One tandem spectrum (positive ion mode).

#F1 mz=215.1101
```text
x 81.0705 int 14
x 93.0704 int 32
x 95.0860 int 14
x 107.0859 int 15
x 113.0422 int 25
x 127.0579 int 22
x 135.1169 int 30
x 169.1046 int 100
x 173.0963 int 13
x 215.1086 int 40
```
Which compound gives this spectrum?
Ion formula C11H19O2S+; adduct and structure open. Elutes at 9.5 min.
Annotated peaks: 215.1086 C11H19O2S+ (precursor); 169.1046 C10H17S+; 135.1169 C10H15+; 127.0579 C7H11S+; 113.0422 C6H9S+; 107.0859 C8H11+; 95.0860 C7H11+; 93.0704 C7H9+; 81.0705 C6H9+

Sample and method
Source given for the study: environmental samples
Acquired on: Q Exactive HF
Study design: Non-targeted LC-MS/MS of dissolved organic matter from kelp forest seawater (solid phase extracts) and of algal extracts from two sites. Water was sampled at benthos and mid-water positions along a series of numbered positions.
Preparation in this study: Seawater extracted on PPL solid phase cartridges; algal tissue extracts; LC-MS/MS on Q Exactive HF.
Setting: kelp forest site 2
Extract: PPL solid phase extraction
Water position: Benthos
Material: seawater dissolved organic matter
Study: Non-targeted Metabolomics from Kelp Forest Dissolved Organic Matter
